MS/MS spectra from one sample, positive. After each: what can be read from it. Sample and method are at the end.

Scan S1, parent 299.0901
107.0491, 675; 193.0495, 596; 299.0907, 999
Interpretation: Composition C17H15O5+; not identified further. Retention 5.0 min.
Peak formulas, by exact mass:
  107.0491 C7H7O+
  193.0495 C10H9O4+
  299.0907 C17H15O5+ (precursor)

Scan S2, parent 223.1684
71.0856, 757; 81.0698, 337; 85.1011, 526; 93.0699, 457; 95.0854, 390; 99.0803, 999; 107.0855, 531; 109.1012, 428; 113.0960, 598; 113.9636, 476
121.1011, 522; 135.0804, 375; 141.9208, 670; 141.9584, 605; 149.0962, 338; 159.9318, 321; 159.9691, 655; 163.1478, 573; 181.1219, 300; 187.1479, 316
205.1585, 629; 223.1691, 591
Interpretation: Composition C14H23O2+; not identified further. Retention 5.0 min.
Peak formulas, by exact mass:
  71.0856 C5H11+
  81.0698 C6H9+
  85.1011 C6H13+
  93.0699 C7H9+
  95.0854 C7H11+
  99.0803 C6H11O+
  107.0855 C8H11+
  109.1012 C8H13+
  113.0960 C7H13O+
  121.1011 C9H13+
  135.0804 C9H11O+ loss of C5H12O
  149.0962 C10H13O+ loss of C4H10O
  163.1478 C12H19+ loss of C2H4O2
  181.1219 C11H17O2+ loss of C3H6
  187.1479 C14H19+ loss of 2 H2O
  205.1585 C14H21O+ loss of H2O
  223.1691 C14H23O2+ (precursor)

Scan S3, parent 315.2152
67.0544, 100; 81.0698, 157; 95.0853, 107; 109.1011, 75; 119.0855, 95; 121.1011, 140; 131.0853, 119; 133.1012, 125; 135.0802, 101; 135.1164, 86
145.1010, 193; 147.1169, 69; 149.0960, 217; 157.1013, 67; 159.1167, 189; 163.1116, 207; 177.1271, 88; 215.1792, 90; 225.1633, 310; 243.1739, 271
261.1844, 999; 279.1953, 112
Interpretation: Ion C17H31O5+, likely [M+H]+ of C17H30O5; structure open. Retention 5.2 min.
Peak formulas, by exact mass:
  67.0544 C5H7+
  81.0698 C6H9+
  95.0853 C7H11+
  109.1011 C8H13+
  119.0855 C9H11+
  121.1011 C9H13+
  131.0853 C10H11+
  133.1012 C10H13+
  135.0802 C9H11O+
  135.1164 C10H15+
  145.1010 C11H13+
  147.1169 C11H15+
  149.0960 C10H13O+
  157.1013 C12H13+
  159.1167 C12H15+
  163.1116 C11H15O+
  215.1792 C16H23+
  225.1633 C17H21+ loss of H10O5
  243.1739 C17H23O+ loss of H8O4
  261.1844 C17H25O2+ loss of 3 H2O
  279.1953 C17H27O3+ loss of 2 H2O

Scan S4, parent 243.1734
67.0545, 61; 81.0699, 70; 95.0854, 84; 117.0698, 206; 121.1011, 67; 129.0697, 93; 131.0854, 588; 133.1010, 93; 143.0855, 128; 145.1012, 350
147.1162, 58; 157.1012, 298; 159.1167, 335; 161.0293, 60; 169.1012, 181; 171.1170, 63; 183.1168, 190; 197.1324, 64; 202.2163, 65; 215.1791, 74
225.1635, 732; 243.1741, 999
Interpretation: Composition C17H23O+; not identified further. May be an in-source fragment of S3. Retention 5.2 min.
Peak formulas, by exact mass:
  67.0545 C5H7+
  81.0699 C6H9+
  95.0854 C7H11+
  117.0698 C9H9+
  121.1011 C9H13+
  129.0697 C10H9+
  131.0854 C10H11+
  133.1010 C10H13+
  143.0855 C11H11+
  145.1012 C11H13+ loss of C6H10O
  147.1162 C11H15+ loss of C6H8O
  157.1012 C12H13+ loss of C5H10O
  159.1167 C12H15+ loss of C5H8O
  169.1012 C13H13+ loss of C4H10O
  171.1170 C13H15+ loss of C4H8O
  183.1168 C14H15+ loss of C3H8O
  197.1324 C15H17+ loss of C2H6O
  215.1791 C16H23+ loss of CO
  225.1635 C17H21+ loss of H2O
  243.1741 C17H23O+ (precursor)

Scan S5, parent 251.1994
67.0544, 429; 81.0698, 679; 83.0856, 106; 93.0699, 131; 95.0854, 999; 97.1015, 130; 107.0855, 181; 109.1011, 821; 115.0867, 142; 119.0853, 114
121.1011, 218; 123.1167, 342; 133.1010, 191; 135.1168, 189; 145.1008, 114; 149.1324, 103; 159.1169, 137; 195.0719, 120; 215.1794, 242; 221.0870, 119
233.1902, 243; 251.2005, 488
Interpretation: Composition C16H27O2+; not identified further. Likely class: Fatty Acyls. Retention 5.2 min.
Peak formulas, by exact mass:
  67.0544 C5H7+
  81.0698 C6H9+
  83.0856 C6H11+
  93.0699 C7H9+
  95.0854 C7H11+
  97.1015 C7H13+
  107.0855 C8H11+
  109.1011 C8H13+
  119.0853 C9H11+
  121.1011 C9H13+
  123.1167 C9H15+
  133.1010 C10H13+
  135.1168 C10H15+
  149.1324 C11H17+
  215.1794 C16H23+ loss of 2 H2O
  233.1902 C16H25O+ loss of H2O
  251.2005 C16H27O2+ (precursor)

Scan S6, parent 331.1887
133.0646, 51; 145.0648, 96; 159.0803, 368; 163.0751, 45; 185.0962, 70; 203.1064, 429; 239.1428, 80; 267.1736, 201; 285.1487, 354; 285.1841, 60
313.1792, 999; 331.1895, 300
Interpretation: Composition C20H27O4+; not identified further. Likely class: Prenol lipids. Retention 5.3 min.
Peak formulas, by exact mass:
  133.0646 C9H9O+
  145.0648 C10H9O+
  159.0803 C11H11O+
  163.0751 C10H11O2+
  185.0962 C13H13O+
  203.1064 C13H15O2+
  239.1428 C17H19O+ loss of C3H8O3
  267.1736 C19H23O+ loss of CH2O2 + H2O
  285.1487 C18H21O3+ loss of C2H6O
  285.1841 C19H25O2+ loss of CH2O2
  313.1792 C20H25O3+ loss of H2O
  331.1895 C20H27O4+ (precursor)

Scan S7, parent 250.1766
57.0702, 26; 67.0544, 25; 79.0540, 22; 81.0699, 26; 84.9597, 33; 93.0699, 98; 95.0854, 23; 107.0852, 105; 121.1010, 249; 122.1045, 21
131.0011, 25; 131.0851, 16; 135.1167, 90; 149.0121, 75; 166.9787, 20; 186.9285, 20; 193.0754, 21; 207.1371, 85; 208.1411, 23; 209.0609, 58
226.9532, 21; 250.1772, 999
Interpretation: Composition C13H25NNaO2+; not identified further. This ion alone may not settle the call. Retention 5.4 min.
Peak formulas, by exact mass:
  57.0702 C4H9+
  67.0544 C5H7+
  79.0540 C6H7+
  81.0699 C6H9+
  93.0699 C7H9+
  95.0854 C7H11+
  107.0852 C8H11+
  121.1010 C9H13+
  131.0851 C10H11+
  135.1167 C10H15+
  250.1772 C13H25NNaO2+ (precursor)

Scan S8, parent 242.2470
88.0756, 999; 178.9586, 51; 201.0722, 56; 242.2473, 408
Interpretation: Ion C15H32NO+, likely [M+H]+ of C15H31NO; structure open. Retention 5.4 min.
Peak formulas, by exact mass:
  88.0756 C4H10NO+
  242.2473 C15H32NO+ (precursor)

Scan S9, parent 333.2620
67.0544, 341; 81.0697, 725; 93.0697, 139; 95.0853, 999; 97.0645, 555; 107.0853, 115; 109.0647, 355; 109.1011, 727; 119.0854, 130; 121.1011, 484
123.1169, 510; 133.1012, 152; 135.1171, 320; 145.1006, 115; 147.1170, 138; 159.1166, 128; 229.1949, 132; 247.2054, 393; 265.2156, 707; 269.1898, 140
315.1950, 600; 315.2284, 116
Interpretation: Ion C18H37O5+, likely [M+H]+ of C18H36O5; structure open. Likely class: Fatty Acyls. Retention 5.4 min.
Peak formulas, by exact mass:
  67.0544 C5H7+
  81.0697 C6H9+
  93.0697 C7H9+
  95.0853 C7H11+
  97.0645 C6H9O+
  107.0853 C8H11+
  109.0647 C7H9O+
  109.1011 C8H13+
  119.0854 C9H11+
  121.1011 C9H13+
  123.1169 C9H15+
  133.1012 C10H13+
  135.1171 C10H15+
  145.1006 C11H13+
  147.1170 C11H15+
  159.1166 C12H15+
  229.1949 C17H25+
  247.2054 C17H27O+ loss of CH10O4
  265.2156 C17H29O2+ loss of CH8O3

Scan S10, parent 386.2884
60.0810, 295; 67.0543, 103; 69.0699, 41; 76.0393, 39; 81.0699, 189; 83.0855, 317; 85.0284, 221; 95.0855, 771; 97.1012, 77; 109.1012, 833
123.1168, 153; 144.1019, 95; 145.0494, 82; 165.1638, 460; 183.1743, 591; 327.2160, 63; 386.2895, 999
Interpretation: Composition C21H40NO5+; not identified further. Retention 5.4 min.
Peak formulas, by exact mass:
  60.0810 C3H10N+
  67.0543 C5H7+
  69.0699 C5H9+
  76.0393 C2H6NO2+
  81.0699 C6H9+
  83.0855 C6H11+
  85.0284 C4H5O2+
  95.0855 C7H11+
  97.1012 C7H13+
  109.1012 C8H13+
  123.1168 C9H15+
  144.1019 C7H14NO2+
  145.0494 C6H9O4+
  165.1638 C12H21+
  183.1743 C12H23O+
  327.2160 C18H31O5+ loss of C3H9N
  386.2895 C21H40NO5+ (precursor)

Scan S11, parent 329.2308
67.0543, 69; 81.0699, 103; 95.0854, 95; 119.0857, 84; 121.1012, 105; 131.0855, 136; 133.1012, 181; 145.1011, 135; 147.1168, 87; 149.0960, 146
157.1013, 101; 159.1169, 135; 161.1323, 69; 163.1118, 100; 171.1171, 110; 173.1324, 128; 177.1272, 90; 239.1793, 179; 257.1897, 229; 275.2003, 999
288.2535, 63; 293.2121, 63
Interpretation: Tentative composition C18H33O5+. Retention 5.5 min.
Peak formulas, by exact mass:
  67.0543 C5H7+
  81.0699 C6H9+
  95.0854 C7H11+
  119.0857 C9H11+
  121.1012 C9H13+
  131.0855 C10H11+
  133.1012 C10H13+
  145.1011 C11H13+
  147.1168 C11H15+
  149.0960 C10H13O+
  157.1013 C12H13+
  159.1169 C12H15+
  161.1323 C12H17+
  163.1118 C11H15O+
  171.1171 C13H15+
  173.1324 C13H17+
  177.1272 C12H17O+
  239.1793 C18H23+ loss of H10O5
  257.1897 C18H25O+ loss of H8O4
  275.2003 C18H27O2+ loss of 3 H2O

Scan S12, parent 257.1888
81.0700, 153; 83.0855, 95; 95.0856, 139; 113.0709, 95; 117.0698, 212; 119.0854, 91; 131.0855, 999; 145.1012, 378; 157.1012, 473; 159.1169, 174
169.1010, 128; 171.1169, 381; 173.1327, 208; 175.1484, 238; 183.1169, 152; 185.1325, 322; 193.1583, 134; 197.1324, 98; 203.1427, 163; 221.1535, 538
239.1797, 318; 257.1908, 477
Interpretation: Composition C18H25O+; not identified further. May be an in-source fragment of S11. Retention 5.5 min.
Peak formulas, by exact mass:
  81.0700 C6H9+
  83.0855 C6H11+
  95.0856 C7H11+
  117.0698 C9H9+
  119.0854 C9H11+
  131.0855 C10H11+
  145.1012 C11H13+
  157.1012 C12H13+
  159.1169 C12H15+ loss of C6H10O
  169.1010 C13H13+ loss of C5H12O
  171.1169 C13H15+ loss of C5H10O
  173.1327 C13H17+ loss of C5H8O
  175.1484 C13H19+ loss of C5H6O
  183.1169 C14H15+ loss of C4H10O
  185.1325 C14H17+ loss of C4H8O
  193.1583 C13H21O+ loss of C5H4
  197.1324 C15H17+ loss of C3H8O
  203.1427 C14H19O+ loss of C4H6
  239.1797 C18H23+ loss of H2O
  257.1908 C18H25O+ (precursor)

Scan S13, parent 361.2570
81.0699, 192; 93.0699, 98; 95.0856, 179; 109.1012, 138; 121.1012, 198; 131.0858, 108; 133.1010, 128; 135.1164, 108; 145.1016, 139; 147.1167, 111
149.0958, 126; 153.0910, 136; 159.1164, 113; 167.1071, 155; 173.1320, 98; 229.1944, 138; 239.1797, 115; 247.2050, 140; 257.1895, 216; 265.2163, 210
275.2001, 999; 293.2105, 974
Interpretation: Ion C19H37O6+, likely [M+H]+ of C19H36O6; structure open. Likely class: Fatty Acyls. Retention 5.5 min.
Peak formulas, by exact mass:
  81.0699 C6H9+
  93.0699 C7H9+
  95.0856 C7H11+
  109.1012 C8H13+
  121.1012 C9H13+
  131.0858 C10H11+
  133.1010 C10H13+
  135.1164 C10H15+
  145.1016 C11H13+
  147.1167 C11H15+
  149.0958 C10H13O+
  153.0910 C9H13O2+
  159.1164 C12H15+
  167.1071 C10H15O2+
  173.1320 C13H17+
  229.1944 C17H25+
  247.2050 C17H27O+
  257.1895 C18H25O+
  265.2163 C17H29O2+ loss of C2H8O4
  275.2001 C18H27O2+ loss of CH10O4
  293.2105 C18H29O3+ loss of CH8O3

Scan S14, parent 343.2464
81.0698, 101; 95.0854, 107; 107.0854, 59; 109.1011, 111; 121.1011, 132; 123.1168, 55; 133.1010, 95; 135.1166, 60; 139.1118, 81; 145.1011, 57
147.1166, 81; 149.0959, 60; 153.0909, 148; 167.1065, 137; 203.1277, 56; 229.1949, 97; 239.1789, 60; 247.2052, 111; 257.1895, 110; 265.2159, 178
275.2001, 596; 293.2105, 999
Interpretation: Ion C19H35O5+, likely [M+H]+ of C19H34O5; structure open. Retention 5.5 min.
Ranked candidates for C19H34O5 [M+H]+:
  13-Hydroxy-9-methoxy-10-oxo-11-octadecenoic acid, CCCCCC(O)C=CC(=O)C(CCCCCCCC(=O)O)OC, p=0.09
  something else, p=0.91
Peak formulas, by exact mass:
  81.0698 C6H9+
  95.0854 C7H11+
  107.0854 C8H11+
  109.1011 C8H13+
  121.1011 C9H13+
  123.1168 C9H15+
  133.1010 C10H13+
  135.1166 C10H15+
  139.1118 C9H15O+
  145.1011 C11H13+
  147.1166 C11H15+
  149.0959 C10H13O+
  153.0909 C9H13O2+
  167.1065 C10H15O2+
  203.1277 C10H19O4+
  229.1949 C17H25+
  239.1789 C18H23+
  247.2052 C17H27O+ loss of C2H8O4
  257.1895 C18H25O+ loss of CH10O4
  265.2159 C17H29O2+ loss of C2H6O3
  275.2001 C18H27O2+ loss of CH8O3
  293.2105 C18H29O3+ loss of CH6O2

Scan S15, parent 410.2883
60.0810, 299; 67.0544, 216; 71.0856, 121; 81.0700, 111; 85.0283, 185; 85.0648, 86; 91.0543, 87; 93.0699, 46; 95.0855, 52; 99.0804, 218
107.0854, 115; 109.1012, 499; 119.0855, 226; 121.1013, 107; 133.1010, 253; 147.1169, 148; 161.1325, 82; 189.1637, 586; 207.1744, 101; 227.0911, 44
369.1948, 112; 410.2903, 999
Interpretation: Composition C23H40NO5+; not identified further. Retention 5.5 min.
Peak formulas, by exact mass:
  60.0810 C3H10N+
  67.0544 C5H7+
  71.0856 C5H11+
  81.0700 C6H9+
  85.0283 C4H5O2+
  85.0648 C5H9O+
  91.0543 C7H7+
  93.0699 C7H9+
  95.0855 C7H11+
  99.0804 C6H11O+
  107.0854 C8H11+
  109.1012 C8H13+
  119.0855 C9H11+
  121.1013 C9H13+
  133.1010 C10H13+
  147.1169 C11H15+
  161.1325 C12H17+
  189.1637 C14H21+
  207.1744 C14H23O+
  227.0911 C11H15O5+
  410.2903 C23H40NO5+ (precursor)

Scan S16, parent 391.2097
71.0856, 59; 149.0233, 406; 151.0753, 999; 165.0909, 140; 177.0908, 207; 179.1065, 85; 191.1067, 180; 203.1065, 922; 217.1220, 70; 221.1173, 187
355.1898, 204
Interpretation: Ion C22H31O6+, likely [M+H]+ of C22H30O6; structure open. Retention 5.7 min.
Ranked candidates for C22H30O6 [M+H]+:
  COc1cc(CC(CO)C(CO)Cc2cc(OC)cc(OC)c2)cc(OC)c1 (in silico), p=0.11
  2,3-bis[(3,4-dimethoxyphenyl)methyl]butane-1,4-diol, COc1ccc(CC(CO)C(CO)Cc2ccc(OC)c(OC)c2)cc1OC, p=0.05
  something else, p=0.84
Peak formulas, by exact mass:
  71.0856 C5H11+
  149.0233 C8H5O3+
  151.0753 C9H11O2+
  165.0909 C10H13O2+
  177.0908 C11H13O2+
  179.1065 C11H15O2+
  191.1067 C12H15O2+
  203.1065 C13H15O2+
  217.1220 C14H17O2+
  221.1173 C13H17O3+
  355.1898 C22H27O4+ loss of 2 H2O

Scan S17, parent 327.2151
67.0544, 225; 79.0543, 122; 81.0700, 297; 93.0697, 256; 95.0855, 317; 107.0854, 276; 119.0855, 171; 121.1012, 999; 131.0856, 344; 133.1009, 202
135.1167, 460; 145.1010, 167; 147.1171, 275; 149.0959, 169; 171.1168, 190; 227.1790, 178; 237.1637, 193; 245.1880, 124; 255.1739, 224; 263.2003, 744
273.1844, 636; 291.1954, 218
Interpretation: Ion C18H31O5+, likely [M+H]+ of C18H30O5; structure open. Retention 5.7 min.
Peak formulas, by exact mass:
  67.0544 C5H7+
  79.0543 C6H7+
  81.0700 C6H9+
  93.0697 C7H9+
  95.0855 C7H11+
  107.0854 C8H11+
  119.0855 C9H11+
  121.1012 C9H13+
  131.0856 C10H11+
  133.1009 C10H13+
  135.1167 C10H15+
  145.1010 C11H13+
  147.1171 C11H15+
  149.0959 C10H13O+
  171.1168 C13H15+
  227.1790 C17H23+
  237.1637 C18H21+ loss of H10O5
  255.1739 C18H23O+ loss of H8O4
  263.2003 C17H27O2+ loss of CH2O2 + H2O
  273.1844 C18H25O2+ loss of 3 H2O
  291.1954 C18H27O3+ loss of 2 H2O

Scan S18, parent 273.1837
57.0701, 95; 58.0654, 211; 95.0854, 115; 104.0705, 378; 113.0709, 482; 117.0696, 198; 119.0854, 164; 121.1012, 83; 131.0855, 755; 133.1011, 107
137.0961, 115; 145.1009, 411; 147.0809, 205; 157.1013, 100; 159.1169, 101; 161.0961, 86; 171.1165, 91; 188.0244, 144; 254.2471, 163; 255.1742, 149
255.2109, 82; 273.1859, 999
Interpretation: Composition C18H25O2+; not identified further. Retention 5.7 min.
Peak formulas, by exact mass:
  57.0701 C4H9+
  95.0854 C7H11+
  117.0696 C9H9+
  119.0854 C9H11+
  121.1012 C9H13+
  131.0855 C10H11+
  133.1011 C10H13+
  137.0961 C9H13O+
  145.1009 C11H13+
  147.0809 C10H11O+
  157.1013 C12H13+
  159.1169 C12H15+
  161.0961 C11H13O+
  171.1165 C13H15+
  255.1742 C18H23O+ loss of H2O
  273.1859 C18H25O2+ (precursor)

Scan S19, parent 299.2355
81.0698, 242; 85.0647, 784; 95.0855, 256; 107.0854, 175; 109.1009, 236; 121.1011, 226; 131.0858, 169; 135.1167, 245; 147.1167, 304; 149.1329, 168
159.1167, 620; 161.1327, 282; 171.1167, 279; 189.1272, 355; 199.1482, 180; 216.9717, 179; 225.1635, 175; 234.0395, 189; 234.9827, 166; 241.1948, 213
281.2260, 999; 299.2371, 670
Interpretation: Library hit: pregnenolone; C21H32O2; [M+H-H2O]+; CC(=O)C1CCC2C3CC=C4CC(O)CCC4(C)C3CCC12C. Belongs to Lipids and lipid-like molecules > Steroids and steroid derivatives. Retention 5.8 min.
Peak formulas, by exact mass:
  81.0698 C6H9+
  85.0647 C5H9O+
  95.0855 C7H11+
  107.0854 C8H11+
  109.1009 C8H13+
  121.1011 C9H13+
  131.0858 C10H11+
  135.1167 C10H15+
  147.1167 C11H15+
  149.1329 C11H17+
  159.1167 C12H15+
  161.1327 C12H17+
  171.1167 C13H15+
  189.1272 C13H17O+
  199.1482 C15H19+
  225.1635 C17H21+ loss of C4H10O
  241.1948 C18H25+ loss of C3H6O
  281.2260 C21H29+ loss of H2O
  299.2371 C21H31O+ (precursor)

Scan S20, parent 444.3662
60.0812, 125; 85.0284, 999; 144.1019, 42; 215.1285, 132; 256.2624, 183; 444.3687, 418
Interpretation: Level 3: CAR 18:0;O | C25H49NO5 | [M+H]+. Retention 5.9 min.
Peak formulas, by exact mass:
  60.0812 C3H10N+
  85.0284 C4H5O2+
  144.1019 C7H14NO2+
  215.1285 C11H19O4+
  256.2624 C16H34NO+
  444.3687 C25H50NO5+ (precursor)

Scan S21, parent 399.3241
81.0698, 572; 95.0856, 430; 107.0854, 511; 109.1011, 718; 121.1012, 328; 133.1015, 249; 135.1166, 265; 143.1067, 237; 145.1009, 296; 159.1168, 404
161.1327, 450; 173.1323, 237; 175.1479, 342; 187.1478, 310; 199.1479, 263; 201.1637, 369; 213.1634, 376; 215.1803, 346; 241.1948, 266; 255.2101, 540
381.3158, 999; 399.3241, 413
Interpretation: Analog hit: 22R-hydroxycholesterol (LMST01010086) | CC(C)CCC(O)C(C)C1CCC2C3CC=C4CC(O)CCC4(C)C3CCC12C | [M+H-H2O]+ | delta +13.9793 | +O -H2. Ion formula C27H43O2+. Probably CH2 oxidized to a carbonyl; the site is not known. Treat the relationship as a lead only. Retention 5.9 min.
Peak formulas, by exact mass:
  81.0698 C6H9+
  95.0856 C7H11+
  107.0854 C8H11+
  109.1011 C8H13+
  121.1012 C9H13+
  133.1015 C10H13+
  135.1166 C10H15+
  145.1009 C11H13+
  159.1168 C12H15+
  161.1327 C12H17+
  173.1323 C13H17+
  175.1479 C13H19+
  187.1478 C14H19+
  199.1479 C15H19+
  201.1637 C15H21+
  213.1634 C16H21+
  241.1948 C18H25+
  255.2101 C19H27+
  381.3158 C27H41O+ loss of H2O
  399.3241 C27H43O2+ (precursor)

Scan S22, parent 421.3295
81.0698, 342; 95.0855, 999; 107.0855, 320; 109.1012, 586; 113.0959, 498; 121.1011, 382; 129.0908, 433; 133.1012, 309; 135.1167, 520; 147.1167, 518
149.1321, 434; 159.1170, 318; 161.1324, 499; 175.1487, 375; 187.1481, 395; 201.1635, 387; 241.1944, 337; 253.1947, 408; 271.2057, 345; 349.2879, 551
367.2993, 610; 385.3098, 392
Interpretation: Composition C26H45O4+; not identified further. Likely class: Steroids and steroid derivatives. Retention 5.9 min.
Peak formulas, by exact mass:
  81.0698 C6H9+
  95.0855 C7H11+
  107.0855 C8H11+
  109.1012 C8H13+
  113.0959 C7H13O+
  121.1011 C9H13+
  129.0908 C7H13O2+
  133.1012 C10H13+
  135.1167 C10H15+
  147.1167 C11H15+
  149.1321 C11H17+
  159.1170 C12H15+
  161.1324 C12H17+
  175.1487 C13H19+
  187.1481 C14H19+
  201.1635 C15H21+
  349.2879 C26H37+ loss of H8O4
  367.2993 C26H39O+ loss of 3 H2O
  385.3098 C26H41O2+ loss of 2 H2O

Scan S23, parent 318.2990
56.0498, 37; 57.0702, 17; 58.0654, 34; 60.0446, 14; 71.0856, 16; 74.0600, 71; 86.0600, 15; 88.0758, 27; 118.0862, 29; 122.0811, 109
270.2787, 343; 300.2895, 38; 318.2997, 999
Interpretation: Composition C18H40NO3+; not identified further. Likely class: Organonitrogen compounds. Retention 6.0 min.
Peak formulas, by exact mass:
  56.0498 C3H6N+
  57.0702 C4H9+
  58.0654 C3H8N+
  60.0446 C2H6NO+
  71.0856 C5H11+
  74.0600 C3H8NO+
  86.0600 C4H8NO+
  88.0758 C4H10NO+
  118.0862 C5H12NO2+
  122.0811 C4H12NO3+
  270.2787 C17H36NO+ loss of CH4O2
  300.2895 C18H38NO2+ loss of H2O
  318.2997 C18H40NO3+ (precursor)

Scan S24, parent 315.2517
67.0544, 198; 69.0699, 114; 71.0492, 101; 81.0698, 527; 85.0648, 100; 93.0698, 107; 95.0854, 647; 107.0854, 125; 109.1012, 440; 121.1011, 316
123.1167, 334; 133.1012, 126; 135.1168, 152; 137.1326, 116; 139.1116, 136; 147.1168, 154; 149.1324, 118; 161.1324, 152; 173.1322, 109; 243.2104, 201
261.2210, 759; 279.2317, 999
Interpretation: Ion C18H35O4+, likely [M+H]+ of C18H34O4; structure open. Retention 6.0 min.
Ranked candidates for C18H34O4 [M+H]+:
  18-hydroxy-(9,10)-epoxy-octadecanoate, O=C(O)CCCCCCCC1OC1CCCCCCCCO, p=0.10
  something else, p=0.90
Peak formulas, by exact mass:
  67.0544 C5H7+
  69.0699 C5H9+
  71.0492 C4H7O+
  81.0698 C6H9+
  85.0648 C5H9O+
  93.0698 C7H9+
  95.0854 C7H11+
  107.0854 C8H11+
  109.1012 C8H13+
  121.1011 C9H13+
  123.1167 C9H15+
  133.1012 C10H13+
  135.1168 C10H15+
  137.1326 C10H17+
  139.1116 C9H15O+
  147.1168 C11H15+
  149.1324 C11H17+
  161.1324 C12H17+
  173.1322 C13H17+
  243.2104 C18H27+ loss of H8O4
  261.2210 C18H29O+ loss of 3 H2O
  279.2317 C18H31O2+ loss of 2 H2O

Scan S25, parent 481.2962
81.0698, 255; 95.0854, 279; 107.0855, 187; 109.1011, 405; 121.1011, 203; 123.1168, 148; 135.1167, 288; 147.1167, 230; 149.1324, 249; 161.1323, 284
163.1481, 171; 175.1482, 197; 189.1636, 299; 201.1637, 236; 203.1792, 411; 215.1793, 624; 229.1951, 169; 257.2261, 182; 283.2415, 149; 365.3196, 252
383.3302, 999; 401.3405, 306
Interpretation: Composition C27H45O5S+; not identified further. Likely class: Steroids and steroid derivatives. Retention 6.0 min.
Peak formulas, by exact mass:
  81.0698 C6H9+
  95.0854 C7H11+
  107.0855 C8H11+
  109.1011 C8H13+
  121.1011 C9H13+
  123.1168 C9H15+
  135.1167 C10H15+
  147.1167 C11H15+
  149.1324 C11H17+
  161.1323 C12H17+
  163.1481 C12H19+
  175.1482 C13H19+
  189.1636 C14H21+
  201.1637 C15H21+
  203.1792 C15H23+
  215.1793 C16H23+
  229.1951 C17H25+
  257.2261 C19H29+
  283.2415 C21H31+
  383.3302 C27H43O+ loss of H2O4S
  401.3405 C27H45O2+ loss of SO3

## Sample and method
Species: Varecia variegata
MS platform: Q Exactive
Extract: 50% methanol
Material: feces
Method: LC-MS/MS, Q Exactive, DDA
Data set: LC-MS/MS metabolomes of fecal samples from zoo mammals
